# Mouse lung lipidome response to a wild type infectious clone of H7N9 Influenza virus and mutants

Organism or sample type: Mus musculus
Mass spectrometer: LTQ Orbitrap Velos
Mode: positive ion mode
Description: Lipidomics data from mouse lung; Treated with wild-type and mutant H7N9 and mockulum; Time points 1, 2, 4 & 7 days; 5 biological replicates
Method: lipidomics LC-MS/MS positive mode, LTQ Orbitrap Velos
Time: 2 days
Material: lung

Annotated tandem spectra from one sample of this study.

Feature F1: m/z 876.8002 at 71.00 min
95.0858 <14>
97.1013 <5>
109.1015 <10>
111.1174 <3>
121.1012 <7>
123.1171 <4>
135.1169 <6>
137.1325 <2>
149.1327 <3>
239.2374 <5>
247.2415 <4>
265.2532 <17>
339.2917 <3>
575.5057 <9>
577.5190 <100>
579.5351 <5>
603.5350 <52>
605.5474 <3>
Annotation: [M+NH4]+ of TG 52:2, C55H102O6 (rule-based lipid annotation).
Assigned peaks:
603.5350: C39H71O4+
579.5351: C37H71O4+
577.5190: C37H69O4+
575.5057: C37H67O4+
265.2532: C18H33O+
247.2415: C18H31+
239.2374: C16H31O+
135.1169: C10H15+
123.1171: C9H15+
121.1012: C9H13+
109.1015: C8H13+
97.1013: C7H13+
95.0858: C7H11+

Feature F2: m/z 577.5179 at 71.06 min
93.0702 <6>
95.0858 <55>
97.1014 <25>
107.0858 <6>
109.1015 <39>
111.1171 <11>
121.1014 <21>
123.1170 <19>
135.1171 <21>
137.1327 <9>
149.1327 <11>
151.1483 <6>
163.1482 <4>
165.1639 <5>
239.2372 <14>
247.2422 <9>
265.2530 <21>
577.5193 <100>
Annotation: Ion formula C37H69O4+; adduct and structure open. Confidence 1.00.
Assigned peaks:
577.5193: C37H69O4+ (precursor)
265.2530: C18H33O+
247.2422: C18H31+
239.2372: C16H31O+
165.1639: C12H21+
163.1482: C12H19+
151.1483: C11H19+
149.1327: C11H17+
137.1327: C10H17+
135.1171: C10H15+
123.1170: C9H15+
121.1014: C9H13+
111.1171: C8H15+
109.1015: C8H13+
107.0858: C8H11+
97.1014: C7H13+
95.0858: C7H11+
93.0702: C7H9+

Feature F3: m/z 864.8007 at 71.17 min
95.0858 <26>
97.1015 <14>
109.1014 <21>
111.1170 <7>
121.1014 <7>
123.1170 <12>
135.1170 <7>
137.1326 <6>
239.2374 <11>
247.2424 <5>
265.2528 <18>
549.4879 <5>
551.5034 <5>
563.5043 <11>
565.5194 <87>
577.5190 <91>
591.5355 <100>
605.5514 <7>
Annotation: Level 3: TG 51:1 | C54H102O6 | [M+NH4]+.
Assigned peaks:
605.5514: C39H73O4+
591.5355: C38H71O4+
577.5190: C37H69O4+
565.5194: C36H69O4+
563.5043: C36H67O4+
551.5034: C35H67O4+
549.4879: C35H65O4+
265.2528: C18H33O+
247.2424: C18H31+
239.2374: C16H31O+
137.1326: C10H17+
135.1170: C10H15+
123.1170: C9H15+
121.1014: C9H13+
111.1170: C8H15+
109.1014: C8H13+
97.1015: C7H13+
95.0858: C7H11+

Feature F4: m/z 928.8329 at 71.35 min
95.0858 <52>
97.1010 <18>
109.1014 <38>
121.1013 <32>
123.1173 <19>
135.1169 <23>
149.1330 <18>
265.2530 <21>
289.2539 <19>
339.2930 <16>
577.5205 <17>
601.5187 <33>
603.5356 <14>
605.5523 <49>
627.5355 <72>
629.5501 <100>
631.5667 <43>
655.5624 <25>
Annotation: [M+NH4]+ of TG 56:4, C59H106O6 (rule-based lipid annotation).
Assigned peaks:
631.5667: C41H75O4+
629.5501: C41H73O4+
627.5355: C41H71O4+
605.5523: C39H73O4+
603.5356: C39H71O4+
601.5187: C39H69O4+
577.5205: C37H69O4+
339.2930: C24H37N+•
289.2539: C20H33O+
265.2530: C18H33O+
149.1330: C11H17+
135.1169: C10H15+
123.1173: C9H15+
121.1013: C9H13+
109.1014: C8H13+
97.1010: C7H13+
95.0858: C7H11+

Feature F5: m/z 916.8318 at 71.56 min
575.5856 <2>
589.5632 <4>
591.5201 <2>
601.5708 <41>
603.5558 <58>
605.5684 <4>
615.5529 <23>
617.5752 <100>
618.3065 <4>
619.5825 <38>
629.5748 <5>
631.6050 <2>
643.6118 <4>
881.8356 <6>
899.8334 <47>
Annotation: Ion formula C58H110NO6+; adduct and structure open. Confidence 0.98.
Assigned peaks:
899.8334: C58H109NO5+•
603.5558: C36H75O6+

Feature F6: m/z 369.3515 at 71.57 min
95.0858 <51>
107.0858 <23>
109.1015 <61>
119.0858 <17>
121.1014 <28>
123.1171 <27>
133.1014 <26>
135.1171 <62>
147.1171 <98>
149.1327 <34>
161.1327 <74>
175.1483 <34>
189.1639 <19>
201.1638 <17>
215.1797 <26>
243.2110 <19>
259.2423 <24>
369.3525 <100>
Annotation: Ion formula C27H45+; adduct and structure open. Confidence 1.00.
Assigned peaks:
369.3525: C27H45+ (precursor)
259.2423: C19H31+
243.2110: C18H27+
215.1797: C16H23+
201.1638: C15H21+
189.1639: C14H21+
175.1483: C13H19+
161.1327: C12H17+
149.1327: C11H17+
147.1171: C11H15+
135.1171: C10H15+
133.1014: C10H13+
123.1171: C9H15+
121.1014: C9H13+
119.0858: C9H11+
109.1015: C8H13+
107.0858: C8H11+
95.0858: C7H11+

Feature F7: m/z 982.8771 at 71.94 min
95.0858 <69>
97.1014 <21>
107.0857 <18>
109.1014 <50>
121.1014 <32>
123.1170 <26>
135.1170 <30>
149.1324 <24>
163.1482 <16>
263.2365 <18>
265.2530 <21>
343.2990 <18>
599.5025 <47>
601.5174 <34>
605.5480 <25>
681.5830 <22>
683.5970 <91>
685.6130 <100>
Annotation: triacylglycerol; TG 60:5; C63H112O6; [M+NH4]+.
Assigned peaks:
685.6130: C45H81O4+
683.5970: C45H79O4+
681.5830: C45H77O4+
599.5025: C39H67O4+
343.2990: C24H39O+
265.2530: C18H33O+
263.2365: C18H31O+
163.1482: C12H19+
149.1324: C11H17+
135.1170: C10H15+
123.1170: C9H15+
121.1014: C9H13+
109.1014: C8H13+
107.0857: C8H11+
97.1014: C7H13+
95.0858: C7H11+

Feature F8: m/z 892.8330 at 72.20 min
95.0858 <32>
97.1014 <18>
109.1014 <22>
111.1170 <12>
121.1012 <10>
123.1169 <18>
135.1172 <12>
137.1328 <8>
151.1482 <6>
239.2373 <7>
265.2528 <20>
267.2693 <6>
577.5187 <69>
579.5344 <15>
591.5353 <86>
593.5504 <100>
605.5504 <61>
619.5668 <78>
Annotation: triacylglycerol; TG 53:1; C56H106O6; [M+NH4]+. Only the total of carbons and double bonds is known.
Assigned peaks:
619.5668: C40H75O4+
605.5504: C39H73O4+
593.5504: C38H73O4+
591.5353: C38H71O4+
579.5344: C37H71O4+
577.5187: C37H69O4+
267.2693: C18H35O+
265.2528: C18H33O+
239.2373: C16H31O+
151.1482: C11H19+
137.1328: C10H17+
135.1172: C10H15+
123.1169: C9H15+
121.1012: C9H13+
111.1170: C8H15+
109.1014: C8H13+
97.1014: C7H13+
95.0858: C7H11+

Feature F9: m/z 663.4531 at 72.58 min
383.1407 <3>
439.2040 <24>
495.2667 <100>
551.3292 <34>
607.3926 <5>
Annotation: Level 2: Tris(2,4-di-tert-butylphenyl)phosphate | C42H63O4P | [M+H]+ | CC(C)(C)c1ccc(OP(=O)(Oc2ccc(C(C)(C)C)cc2C(C)(C)C)Oc2ccc(C(C)(C)C)cc2C(C)(C)C)c(C(C)(C)C)c1.
Assigned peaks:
607.3926: C38H56O4P+
551.3292: C34H48O4P+
495.2667: C30H40O4P+
439.2040: C26H32O4P+
383.1407: C22H24O4P+

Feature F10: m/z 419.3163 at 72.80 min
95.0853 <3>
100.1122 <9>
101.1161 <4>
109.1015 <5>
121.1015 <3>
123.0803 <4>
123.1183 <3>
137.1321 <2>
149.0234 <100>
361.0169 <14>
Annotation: Likely formula C26H42O4 ([M+H]+, ion C26H43O4+). Likely class: Benzene and substituted derivatives. Confidence 0.97.
Candidates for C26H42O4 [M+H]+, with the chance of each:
Diisononyl phthalate, CC(C)CCCCCCOC(=O)c1ccccc1C(=O)OCCCCCCC(C)C, p=0.30
Octyl decyl phthalate, CCCCCCCCCCOC(=O)c1ccccc1C(=O)OCCCCCCCC, p=0.04
Dinonyl phthalate, CCCCCCCCCOC(=O)c1ccccc1C(=O)OCCCCCCCCC, p=0.03
something else, p=0.63
Assigned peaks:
149.0234: C8H5O3+
123.0803: C8H11O+
109.1015: C8H13+

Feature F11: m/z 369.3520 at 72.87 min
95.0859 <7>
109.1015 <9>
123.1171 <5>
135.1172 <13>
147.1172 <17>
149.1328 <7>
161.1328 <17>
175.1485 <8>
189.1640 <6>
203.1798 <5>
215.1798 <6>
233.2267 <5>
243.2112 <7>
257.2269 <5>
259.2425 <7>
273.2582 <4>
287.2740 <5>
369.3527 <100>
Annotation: Ion formula C27H45+; adduct and structure open. Likely class: Steroids and steroid derivatives. Confidence 1.00.
Assigned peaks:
369.3527: C27H45+ (precursor)
287.2740: C21H35+
273.2582: C20H33+
259.2425: C19H31+
257.2269: C19H29+
243.2112: C18H27+
233.2267: C17H29+
215.1798: C16H23+
203.1798: C15H23+
189.1640: C14H21+
175.1485: C13H19+
161.1328: C12H17+
149.1328: C11H17+
147.1172: C11H15+
135.1172: C10H15+
123.1171: C9H15+
109.1015: C8H13+
95.0859: C7H11+

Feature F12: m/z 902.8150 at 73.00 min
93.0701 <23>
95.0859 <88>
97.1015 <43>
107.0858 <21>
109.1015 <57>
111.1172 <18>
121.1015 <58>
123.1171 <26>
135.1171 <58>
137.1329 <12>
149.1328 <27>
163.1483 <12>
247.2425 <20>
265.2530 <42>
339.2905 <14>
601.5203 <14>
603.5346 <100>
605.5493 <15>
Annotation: triacylglycerol; TG 54:3; C57H104O6; [M+NH4]+.
Assigned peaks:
605.5493: C39H73O4+
603.5346: C39H71O4+
601.5203: C39H69O4+
339.2905: C21H39O3+
265.2530: C18H33O+
247.2425: C18H31+
163.1483: C12H19+
149.1328: C11H17+
137.1329: C10H17+
135.1171: C10H15+
123.1171: C9H15+
121.1015: C9H13+
111.1172: C8H15+
109.1015: C8H13+
107.0858: C8H11+
97.1015: C7H13+
95.0859: C7H11+
93.0701: C7H9+

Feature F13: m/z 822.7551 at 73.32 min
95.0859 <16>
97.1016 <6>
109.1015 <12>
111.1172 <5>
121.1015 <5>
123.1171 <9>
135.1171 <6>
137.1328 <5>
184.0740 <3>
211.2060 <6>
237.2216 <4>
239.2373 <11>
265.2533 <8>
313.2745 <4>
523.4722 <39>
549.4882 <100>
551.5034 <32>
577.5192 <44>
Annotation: triacylglycerol; TG 48:1; C51H96O6; [M+NH4]+.
Assigned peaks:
577.5192: C37H69O4+
551.5034: C35H67O4+
549.4882: C35H65O4+
523.4722: C33H63O4+
265.2533: C18H33O+
239.2373: C16H31O+
237.2216: C16H29O+
211.2060: C14H27O+
137.1328: C10H17+
135.1171: C10H15+
123.1171: C9H15+
121.1015: C9H13+
111.1172: C8H15+
109.1015: C8H13+
97.1016: C7H13+
95.0859: C7H11+

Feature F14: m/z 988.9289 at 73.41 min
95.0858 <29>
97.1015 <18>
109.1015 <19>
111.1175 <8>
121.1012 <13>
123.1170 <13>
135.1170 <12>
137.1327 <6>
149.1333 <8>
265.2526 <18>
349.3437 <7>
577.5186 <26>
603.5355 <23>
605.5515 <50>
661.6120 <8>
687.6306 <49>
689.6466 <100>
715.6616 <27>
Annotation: Lipid: TG 60:2 (C63H118O6, [M+NH4]+).
Assigned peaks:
715.6616: C47H87O4+
689.6466: C45H85O4+
687.6306: C45H83O4+
661.6120: C43H81O4+
605.5515: C39H73O4+
603.5355: C39H71O4+
577.5186: C37H69O4+
265.2526: C18H33O+
149.1333: C11H17+
137.1327: C10H17+
135.1170: C10H15+
123.1170: C9H15+
121.1012: C9H13+
111.1175: C8H15+
109.1015: C8H13+
97.1015: C7H13+
95.0858: C7H11+

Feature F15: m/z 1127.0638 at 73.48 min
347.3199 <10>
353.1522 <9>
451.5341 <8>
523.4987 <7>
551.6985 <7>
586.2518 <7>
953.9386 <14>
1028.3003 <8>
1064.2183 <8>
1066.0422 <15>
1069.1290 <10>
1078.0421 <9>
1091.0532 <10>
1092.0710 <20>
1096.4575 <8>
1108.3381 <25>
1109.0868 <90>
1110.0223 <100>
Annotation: Unknown.

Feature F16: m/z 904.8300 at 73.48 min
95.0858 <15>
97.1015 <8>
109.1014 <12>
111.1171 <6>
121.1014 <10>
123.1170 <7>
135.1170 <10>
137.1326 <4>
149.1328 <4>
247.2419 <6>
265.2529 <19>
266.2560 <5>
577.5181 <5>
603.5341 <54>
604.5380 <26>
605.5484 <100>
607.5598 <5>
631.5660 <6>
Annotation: triacylglycerol; TG 54:2; C57H106O6; [M+NH4]+. Only the total of carbons and double bonds is known.
Assigned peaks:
631.5660: C41H75O4+
603.5341: C39H71O4+
577.5181: C37H69O4+
265.2529: C18H33O+
247.2419: C18H31+
149.1328: C11H17+
135.1170: C10H15+
123.1170: C9H15+
121.1014: C9H13+
111.1171: C8H15+
109.1014: C8H13+
97.1015: C7H13+
95.0858: C7H11+

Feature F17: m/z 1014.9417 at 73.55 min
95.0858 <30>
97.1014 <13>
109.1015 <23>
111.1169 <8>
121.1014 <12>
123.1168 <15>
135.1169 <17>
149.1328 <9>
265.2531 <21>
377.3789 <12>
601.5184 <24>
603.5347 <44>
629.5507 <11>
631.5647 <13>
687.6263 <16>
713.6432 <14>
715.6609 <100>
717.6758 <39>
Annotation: triacylglycerol; TG 62:3; C65H120O6; [M+NH4]+.
Assigned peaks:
717.6758: C47H89O4+
715.6609: C47H87O4+
713.6432: C47H85O4+
631.5647: C41H75O4+
629.5507: C41H73O4+
603.5347: C39H71O4+
601.5184: C39H69O4+
377.3789: C26H49O+
265.2531: C18H33O+
149.1328: C11H17+
135.1169: C10H15+
123.1168: C9H15+
121.1014: C9H13+
111.1169: C8H15+
109.1015: C8H13+
97.1014: C7H13+
95.0858: C7H11+

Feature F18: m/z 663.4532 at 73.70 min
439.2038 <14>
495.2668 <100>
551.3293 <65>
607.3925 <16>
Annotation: Neutral formula C42H63O4P ([M+H]+); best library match Tris(2,4-di-tert-butylphenyl)phosphate, SMILES CC(C)(C)c1ccc(OP(=O)(Oc2ccc(C(C)(C)C)cc2C(C)(C)C)Oc2ccc(C(C)(C)C)cc2C(C)(C)C)c(C(C)(C)C)c1.
Assigned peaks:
607.3925: C38H56O4P+
551.3293: C34H48O4P+
495.2668: C30H40O4P+
439.2038: C26H32O4P+

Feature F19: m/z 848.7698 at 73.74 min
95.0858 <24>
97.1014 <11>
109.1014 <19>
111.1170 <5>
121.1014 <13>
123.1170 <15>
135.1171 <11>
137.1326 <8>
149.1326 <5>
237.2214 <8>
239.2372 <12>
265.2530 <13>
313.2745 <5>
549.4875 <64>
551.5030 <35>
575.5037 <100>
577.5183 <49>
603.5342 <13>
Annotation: Lipid: TG 50:2 (C53H98O6, [M+NH4]+).
Assigned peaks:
603.5342: C39H71O4+
577.5183: C37H69O4+
575.5037: C37H67O4+
551.5030: C35H67O4+
549.4875: C35H65O4+
313.2745: C19H37O3+
265.2530: C18H33O+
239.2372: C16H31O+
237.2214: C16H29O+
149.1326: C11H17+
137.1326: C10H17+
135.1171: C10H15+
123.1170: C9H15+
121.1014: C9H13+
111.1170: C8H15+
109.1014: C8H13+
97.1014: C7H13+
95.0858: C7H11+

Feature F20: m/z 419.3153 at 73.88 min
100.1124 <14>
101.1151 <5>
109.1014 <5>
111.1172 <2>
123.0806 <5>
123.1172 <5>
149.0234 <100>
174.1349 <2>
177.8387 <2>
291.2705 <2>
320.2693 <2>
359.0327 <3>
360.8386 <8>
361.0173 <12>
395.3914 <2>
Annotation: Likely formula C26H42O4 ([M+H]+, ion C26H43O4+). Confidence 0.97.
Candidates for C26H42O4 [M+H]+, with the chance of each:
Diisononyl phthalate, CC(C)CCCCCCOC(=O)c1ccccc1C(=O)OCCCCCCC(C)C, p=0.30
Octyl decyl phthalate, CCCCCCCCCCOC(=O)c1ccccc1C(=O)OCCCCCCCC, p=0.04
Dinonyl phthalate, CCCCCCCCCOC(=O)c1ccccc1C(=O)OCCCCCCCCC, p=0.03
something else, p=0.63
Assigned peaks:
149.0234: C8H5O3+
123.1172: C9H15+
123.0806: C8H11O+
109.1014: C8H13+

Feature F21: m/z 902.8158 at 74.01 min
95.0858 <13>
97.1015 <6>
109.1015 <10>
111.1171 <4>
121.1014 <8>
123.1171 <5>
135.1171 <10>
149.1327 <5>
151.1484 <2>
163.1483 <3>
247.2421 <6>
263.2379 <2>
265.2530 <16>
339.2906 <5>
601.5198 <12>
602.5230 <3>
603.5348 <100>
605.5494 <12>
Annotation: triacylglycerol; TG 54:3; C57H104O6; [M+NH4]+.
Assigned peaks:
605.5494: C39H73O4+
603.5348: C39H71O4+
601.5198: C39H69O4+
339.2906: C21H39O3+
265.2530: C18H33O+
247.2421: C18H31+
149.1327: C11H17+
135.1171: C10H15+
123.1171: C9H15+
121.1014: C9H13+
109.1015: C8H13+
97.1015: C7H13+
95.0858: C7H11+

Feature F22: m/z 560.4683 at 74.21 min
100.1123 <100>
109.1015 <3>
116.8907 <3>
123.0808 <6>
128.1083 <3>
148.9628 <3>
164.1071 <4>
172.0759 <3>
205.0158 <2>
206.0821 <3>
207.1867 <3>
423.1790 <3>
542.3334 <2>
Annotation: Ion formula C35H62NO4+; adduct and structure open. Confidence 0.92.
Assigned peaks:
123.0808: C8H11O+
100.1123: C6H14N+

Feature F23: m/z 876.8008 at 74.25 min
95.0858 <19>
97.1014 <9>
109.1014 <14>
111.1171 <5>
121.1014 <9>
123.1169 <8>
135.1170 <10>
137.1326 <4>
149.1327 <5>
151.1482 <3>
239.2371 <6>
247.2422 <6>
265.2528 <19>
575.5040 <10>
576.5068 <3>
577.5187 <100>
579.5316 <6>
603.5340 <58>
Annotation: [M+NH4]+ of TG 52:2, C55H102O6 (rule-based lipid annotation).
Assigned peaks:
603.5340: C39H71O4+
577.5187: C37H69O4+
575.5040: C37H67O4+
265.2528: C18H33O+
247.2422: C18H31+
239.2371: C16H31O+
149.1327: C11H17+
137.1326: C10H17+
135.1170: C10H15+
123.1169: C9H15+
121.1014: C9H13+
111.1171: C8H15+
109.1014: C8H13+
97.1014: C7H13+
95.0858: C7H11+

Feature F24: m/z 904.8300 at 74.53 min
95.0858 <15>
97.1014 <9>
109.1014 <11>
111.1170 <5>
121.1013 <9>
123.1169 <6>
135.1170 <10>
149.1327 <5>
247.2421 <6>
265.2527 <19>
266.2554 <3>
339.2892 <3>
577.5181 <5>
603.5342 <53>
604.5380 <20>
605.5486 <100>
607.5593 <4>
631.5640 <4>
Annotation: [M+NH4]+ of TG 54:2, C57H106O6 (rule-based lipid annotation).
Assigned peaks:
603.5342: C39H71O4+
577.5181: C37H69O4+
265.2527: C18H33O+
247.2421: C18H31+
149.1327: C11H17+
135.1170: C10H15+
123.1169: C9H15+
121.1013: C9H13+
111.1170: C8H15+
109.1014: C8H13+
97.1014: C7H13+
95.0858: C7H11+

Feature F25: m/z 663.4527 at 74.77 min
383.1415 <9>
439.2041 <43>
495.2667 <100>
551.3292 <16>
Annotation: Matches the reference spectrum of Tris(2,4-di-tert-butylphenyl)phosphate. Formula C42H63O4P, ion [M+H]+, structure CC(C)(C)c1ccc(OP(=O)(Oc2ccc(C(C)(C)C)cc2C(C)(C)C)Oc2ccc(C(C)(C)C)cc2C(C)(C)C)c(C(C)(C)C)c1.
Assigned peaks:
551.3292: C34H48O4P+
495.2667: C30H40O4P+
439.2041: C26H32O4P+
383.1415: C22H24O4P+

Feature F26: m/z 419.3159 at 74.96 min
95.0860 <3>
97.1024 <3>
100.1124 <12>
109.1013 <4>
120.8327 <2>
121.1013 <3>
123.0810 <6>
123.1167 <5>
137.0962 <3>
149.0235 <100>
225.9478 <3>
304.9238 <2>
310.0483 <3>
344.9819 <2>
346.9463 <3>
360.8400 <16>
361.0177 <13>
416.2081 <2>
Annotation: Likely formula C26H42O4 ([M+H]+, ion C26H43O4+). Likely class: Benzene and substituted derivatives. Confidence 0.96.
Candidates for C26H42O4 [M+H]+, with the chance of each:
Diisononyl phthalate, CC(C)CCCCCCOC(=O)c1ccccc1C(=O)OCCCCCCC(C)C, p=0.30
Octyl decyl phthalate, CCCCCCCCCCOC(=O)c1ccccc1C(=O)OCCCCCCCC, p=0.04
Dinonyl phthalate, CCCCCCCCCOC(=O)c1ccccc1C(=O)OCCCCCCCCC, p=0.03
something else, p=0.63
Assigned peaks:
149.0235: C8H5O3+
123.1167: C9H15+
123.0810: C8H11O+
109.1013: C8H13+

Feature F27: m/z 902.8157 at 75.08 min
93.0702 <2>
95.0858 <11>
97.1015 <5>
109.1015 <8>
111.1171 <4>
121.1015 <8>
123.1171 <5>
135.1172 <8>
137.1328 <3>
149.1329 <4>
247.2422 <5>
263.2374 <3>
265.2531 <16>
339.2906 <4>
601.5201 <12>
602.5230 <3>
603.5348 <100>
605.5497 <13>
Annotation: Level 3: TG 54:3 | C57H104O6 | [M+NH4]+.
Assigned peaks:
605.5497: C39H73O4+
603.5348: C39H71O4+
601.5201: C39H69O4+
339.2906: C21H39O3+
265.2531: C18H33O+
247.2422: C18H31+
149.1329: C11H17+
135.1172: C10H15+
123.1171: C9H15+
121.1015: C9H13+
109.1015: C8H13+
97.1015: C7H13+
95.0858: C7H11+

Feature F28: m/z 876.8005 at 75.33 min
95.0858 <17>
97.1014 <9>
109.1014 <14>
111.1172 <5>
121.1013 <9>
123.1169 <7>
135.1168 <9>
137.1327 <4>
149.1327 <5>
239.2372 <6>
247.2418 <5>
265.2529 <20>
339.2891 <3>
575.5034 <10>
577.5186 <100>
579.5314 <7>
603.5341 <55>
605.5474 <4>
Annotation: Lipid: TG 52:2 (C55H102O6, [M+NH4]+). Only the total of carbons and double bonds is known.
Assigned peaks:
603.5341: C39H71O4+
577.5186: C37H69O4+
575.5034: C37H67O4+
265.2529: C18H33O+
247.2418: C18H31+
239.2372: C16H31O+
149.1327: C11H17+
135.1168: C10H15+
123.1169: C9H15+
121.1013: C9H13+
111.1172: C8H15+
109.1014: C8H13+
97.1014: C7H13+
95.0858: C7H11+

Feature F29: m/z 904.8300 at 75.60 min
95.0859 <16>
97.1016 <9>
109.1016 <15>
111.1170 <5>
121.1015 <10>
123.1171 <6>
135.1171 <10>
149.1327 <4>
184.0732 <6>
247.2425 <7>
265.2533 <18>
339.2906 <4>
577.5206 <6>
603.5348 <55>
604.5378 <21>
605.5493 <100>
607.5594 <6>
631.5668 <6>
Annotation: Lipid: TG 54:2 (C57H106O6, [M+NH4]+).
Assigned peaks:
631.5668: C41H75O4+
605.5493: C39H73O4+
603.5348: C39H71O4+
577.5206: C37H69O4+
339.2906: C21H39O3+
265.2533: C18H33O+
247.2425: C18H31+
149.1327: C11H17+
135.1171: C10H15+
123.1171: C9H15+
121.1015: C9H13+
111.1170: C8H15+
109.1016: C8H13+
97.1016: C7H13+
95.0859: C7H11+
